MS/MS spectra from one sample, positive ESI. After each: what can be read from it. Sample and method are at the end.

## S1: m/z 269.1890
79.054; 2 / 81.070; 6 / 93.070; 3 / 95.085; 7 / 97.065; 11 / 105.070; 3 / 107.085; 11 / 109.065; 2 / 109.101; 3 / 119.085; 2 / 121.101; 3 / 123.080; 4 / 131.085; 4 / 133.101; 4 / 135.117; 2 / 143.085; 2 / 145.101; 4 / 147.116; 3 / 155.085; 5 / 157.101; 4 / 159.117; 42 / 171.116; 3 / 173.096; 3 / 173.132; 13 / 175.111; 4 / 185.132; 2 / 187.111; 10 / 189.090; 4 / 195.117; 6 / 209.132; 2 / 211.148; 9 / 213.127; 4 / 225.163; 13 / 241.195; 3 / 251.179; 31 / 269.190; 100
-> Main product ions: 251.179 C19H23+, 173.132 C13H17+, 159.117 C12H15+. The ion is C19H25O+. Likely class: Steroids and steroid derivatives. Estimated probability 1.00. Eluted at 13.1 min.

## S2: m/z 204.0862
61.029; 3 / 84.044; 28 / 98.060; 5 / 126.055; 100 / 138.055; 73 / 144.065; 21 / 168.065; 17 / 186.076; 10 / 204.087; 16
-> The ion is C8H14NO5+. Likely class: Organooxygen compounds. Estimated probability 1.00. Eluted at 13.1 min.

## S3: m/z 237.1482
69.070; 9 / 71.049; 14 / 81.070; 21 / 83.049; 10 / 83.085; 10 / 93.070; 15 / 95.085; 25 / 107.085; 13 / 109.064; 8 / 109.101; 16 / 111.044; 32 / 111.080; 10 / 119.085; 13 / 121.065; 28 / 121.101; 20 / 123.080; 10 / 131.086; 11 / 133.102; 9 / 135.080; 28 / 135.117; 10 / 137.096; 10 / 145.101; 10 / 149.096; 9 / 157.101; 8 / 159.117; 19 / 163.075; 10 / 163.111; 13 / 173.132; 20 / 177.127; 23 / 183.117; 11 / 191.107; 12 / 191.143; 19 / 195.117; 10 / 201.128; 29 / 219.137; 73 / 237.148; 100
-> Ion C14H21O3+, likely [M+H]+ of C14H20O3; structure open. Estimated probability 0.76. Eluted at 13.1 min.

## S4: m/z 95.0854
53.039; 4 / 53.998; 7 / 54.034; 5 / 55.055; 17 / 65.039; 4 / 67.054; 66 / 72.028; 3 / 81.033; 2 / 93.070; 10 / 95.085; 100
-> The ion is C7H11+. Estimated probability 1.00. Eluted at 13.1 min.

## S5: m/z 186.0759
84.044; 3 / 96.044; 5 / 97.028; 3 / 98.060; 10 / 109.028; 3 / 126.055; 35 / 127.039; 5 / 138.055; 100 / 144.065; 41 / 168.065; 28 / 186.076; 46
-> Main product ions: 144.065 C6H10NO3+, 138.055 C7H8NO2+. The ion is C8H12NO4+. Likely class: Organooxygen compounds. Estimated probability 1.00. Eluted at 13.1 min.

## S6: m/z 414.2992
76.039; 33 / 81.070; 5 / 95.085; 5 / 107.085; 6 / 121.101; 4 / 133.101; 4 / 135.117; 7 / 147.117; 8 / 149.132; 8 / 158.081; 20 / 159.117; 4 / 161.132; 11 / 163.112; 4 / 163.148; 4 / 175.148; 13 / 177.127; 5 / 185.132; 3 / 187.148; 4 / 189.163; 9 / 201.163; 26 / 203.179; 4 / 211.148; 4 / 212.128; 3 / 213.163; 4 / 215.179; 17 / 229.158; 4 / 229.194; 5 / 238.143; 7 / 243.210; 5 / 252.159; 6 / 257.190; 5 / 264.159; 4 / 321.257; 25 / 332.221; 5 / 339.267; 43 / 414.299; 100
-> Assigned ions: 339.267 C24H35O+, 201.163 C15H21+, 76.039 C2H6NO2+. The ion is C26H40NO3+. Likely class: Steroids and steroid derivatives. Estimated probability 1.00. Eluted at 13.1 min.

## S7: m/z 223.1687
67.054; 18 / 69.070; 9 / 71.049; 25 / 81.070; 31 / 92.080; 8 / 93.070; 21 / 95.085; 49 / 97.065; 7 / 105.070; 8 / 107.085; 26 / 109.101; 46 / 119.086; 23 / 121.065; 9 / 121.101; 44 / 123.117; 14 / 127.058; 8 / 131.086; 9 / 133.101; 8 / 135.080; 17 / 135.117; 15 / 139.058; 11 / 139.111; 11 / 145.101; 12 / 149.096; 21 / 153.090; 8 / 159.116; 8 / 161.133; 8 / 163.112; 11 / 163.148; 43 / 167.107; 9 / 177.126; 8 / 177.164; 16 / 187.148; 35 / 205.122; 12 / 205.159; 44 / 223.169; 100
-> Main product ions: 205.159 C14H21O+, 121.101 C9H13+, 109.101 C8H13+, 95.085 C7H11+. The ion is C14H23O2+. Estimated probability 1.00. Eluted at 13.1 min.

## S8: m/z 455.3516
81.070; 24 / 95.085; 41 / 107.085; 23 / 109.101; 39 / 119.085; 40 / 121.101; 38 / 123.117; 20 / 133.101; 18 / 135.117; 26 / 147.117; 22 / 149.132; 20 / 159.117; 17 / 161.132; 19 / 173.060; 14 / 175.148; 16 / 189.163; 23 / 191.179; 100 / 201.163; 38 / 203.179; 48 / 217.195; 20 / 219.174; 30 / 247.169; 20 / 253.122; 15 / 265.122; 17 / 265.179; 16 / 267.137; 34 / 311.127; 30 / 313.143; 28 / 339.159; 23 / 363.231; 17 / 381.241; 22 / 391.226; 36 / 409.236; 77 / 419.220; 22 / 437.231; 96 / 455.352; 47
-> Assigned ions: 203.179 C15H23+, 191.179 C14H23+, 119.085 C9H11+, 95.085 C7H11+. The ion is C30H47O3+. Likely class: Prenol lipids. Estimated probability 0.97. Eluted at 13.1 min.

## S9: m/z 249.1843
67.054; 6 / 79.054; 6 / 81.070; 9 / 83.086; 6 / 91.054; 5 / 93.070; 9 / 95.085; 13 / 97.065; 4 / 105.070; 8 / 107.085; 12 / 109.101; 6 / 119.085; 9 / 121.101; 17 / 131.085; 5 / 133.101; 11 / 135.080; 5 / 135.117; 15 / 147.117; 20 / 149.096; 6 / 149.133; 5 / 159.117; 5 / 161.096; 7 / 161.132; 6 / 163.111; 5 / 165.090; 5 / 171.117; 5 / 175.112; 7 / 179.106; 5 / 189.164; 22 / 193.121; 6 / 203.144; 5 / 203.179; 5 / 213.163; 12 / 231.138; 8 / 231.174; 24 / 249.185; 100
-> Fragment formulas: 231.174 C16H23O+, 189.164 C14H21+. The ion is C16H25O2+. Estimated probability 1.00. Eluted at 13.1 min.

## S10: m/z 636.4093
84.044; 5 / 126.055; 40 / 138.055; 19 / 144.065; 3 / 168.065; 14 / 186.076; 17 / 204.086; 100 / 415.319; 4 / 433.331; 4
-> The ion is C35H58NO9+. This ion alone may not settle the call. Estimated probability 0.92. Eluted at 13.1 min.

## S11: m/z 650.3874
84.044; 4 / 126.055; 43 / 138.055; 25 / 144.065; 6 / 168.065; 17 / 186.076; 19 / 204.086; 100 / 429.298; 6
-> Assigned ions: 204.086 C8H14NO5+, 186.076 C8H12NO4+, 138.055 C7H8NO2+, 126.055 C6H8NO2+. The ion is C35H56NO10+. Estimated probability 0.94. Eluted at 13.2 min.

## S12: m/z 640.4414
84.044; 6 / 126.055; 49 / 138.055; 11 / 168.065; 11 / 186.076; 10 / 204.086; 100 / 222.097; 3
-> Peaks explained: 204.086 C8H14NO5+, 168.065 C8H10NO3+, 138.055 C7H8NO2+, 126.055 C6H8NO2+. The ion is C35H62NO9+. Likely class: Steroids and steroid derivatives. Estimated probability 0.95. Eluted at 13.2 min.

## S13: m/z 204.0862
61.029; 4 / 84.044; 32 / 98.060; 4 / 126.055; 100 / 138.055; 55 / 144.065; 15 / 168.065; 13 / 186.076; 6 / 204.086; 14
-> The ion is C8H14NO5+. Likely class: Organooxygen compounds. Estimated probability 1.00. Eluted at 13.2 min.

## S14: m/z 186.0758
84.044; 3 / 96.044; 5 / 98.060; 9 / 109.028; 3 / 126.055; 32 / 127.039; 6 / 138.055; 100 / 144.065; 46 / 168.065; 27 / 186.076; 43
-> The ion is C8H12NO4+. Likely class: Organooxygen compounds. Estimated probability 1.00. Eluted at 13.2 min.

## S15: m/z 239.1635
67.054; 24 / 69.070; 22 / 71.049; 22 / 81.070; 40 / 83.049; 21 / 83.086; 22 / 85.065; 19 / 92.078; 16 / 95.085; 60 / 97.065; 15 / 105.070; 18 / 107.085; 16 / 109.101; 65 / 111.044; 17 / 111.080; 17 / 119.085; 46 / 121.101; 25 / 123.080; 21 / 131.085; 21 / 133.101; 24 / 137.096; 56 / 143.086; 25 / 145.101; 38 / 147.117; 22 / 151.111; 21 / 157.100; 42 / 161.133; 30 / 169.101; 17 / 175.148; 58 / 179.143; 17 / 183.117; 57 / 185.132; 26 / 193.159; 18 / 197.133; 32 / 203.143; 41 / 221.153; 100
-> The ion is C14H23O3+. Estimated probability 1.00. Eluted at 13.2 min.

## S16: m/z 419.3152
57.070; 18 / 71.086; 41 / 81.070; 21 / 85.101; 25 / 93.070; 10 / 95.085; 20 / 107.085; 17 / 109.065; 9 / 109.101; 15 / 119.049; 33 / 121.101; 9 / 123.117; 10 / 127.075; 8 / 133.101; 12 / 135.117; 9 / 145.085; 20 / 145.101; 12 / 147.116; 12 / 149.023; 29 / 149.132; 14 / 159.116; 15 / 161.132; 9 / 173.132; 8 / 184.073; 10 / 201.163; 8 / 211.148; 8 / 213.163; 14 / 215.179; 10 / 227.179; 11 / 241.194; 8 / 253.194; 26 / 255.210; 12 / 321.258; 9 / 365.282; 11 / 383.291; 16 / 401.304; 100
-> Tentative composition C26H43O4+. Estimated probability 0.80. Eluted at 13.2 min.

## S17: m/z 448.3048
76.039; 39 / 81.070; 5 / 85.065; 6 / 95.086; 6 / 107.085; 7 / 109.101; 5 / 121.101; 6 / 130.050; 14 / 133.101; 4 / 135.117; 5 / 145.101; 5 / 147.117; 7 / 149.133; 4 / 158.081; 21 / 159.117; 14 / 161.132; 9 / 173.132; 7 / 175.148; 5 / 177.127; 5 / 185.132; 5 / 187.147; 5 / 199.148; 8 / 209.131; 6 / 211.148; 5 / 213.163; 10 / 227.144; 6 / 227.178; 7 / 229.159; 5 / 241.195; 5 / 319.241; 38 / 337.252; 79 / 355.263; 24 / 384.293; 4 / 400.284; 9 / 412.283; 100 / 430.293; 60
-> Main product ions: 430.293 C26H40NO4+, 412.283 C26H38NO3+, 337.252 C24H33O+, 76.039 C2H6NO2+. [M+H-H2O]+, C26H43NO6, CC(CCC(=O)NCC(=O)O)C1CCC2C3C(O)CC4CC(O)CCC4(C)C3CC(O)C12C, glycocholic acid [level 2] The spectrum does not separate it from glycohyocholic acid (CC(CCC(=O)NCC(=O)O)C1CCC2C3C(O)C(O)C4CC(O)CCC4(C)C3CCC12C). Compound class: Lipids and lipid-like molecules / Steroids and steroid derivatives. Eluted at 13.2 min.

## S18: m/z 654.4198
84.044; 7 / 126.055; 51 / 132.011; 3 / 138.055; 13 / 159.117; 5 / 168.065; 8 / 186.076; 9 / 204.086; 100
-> The ion is C35H60NO10+. Estimated probability 0.94. Eluted at 13.2 min.

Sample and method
Sample origin: Homo sapiens
Preparation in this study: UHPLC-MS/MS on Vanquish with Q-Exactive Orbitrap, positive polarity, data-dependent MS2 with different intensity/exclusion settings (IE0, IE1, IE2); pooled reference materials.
Material: meconium
Method: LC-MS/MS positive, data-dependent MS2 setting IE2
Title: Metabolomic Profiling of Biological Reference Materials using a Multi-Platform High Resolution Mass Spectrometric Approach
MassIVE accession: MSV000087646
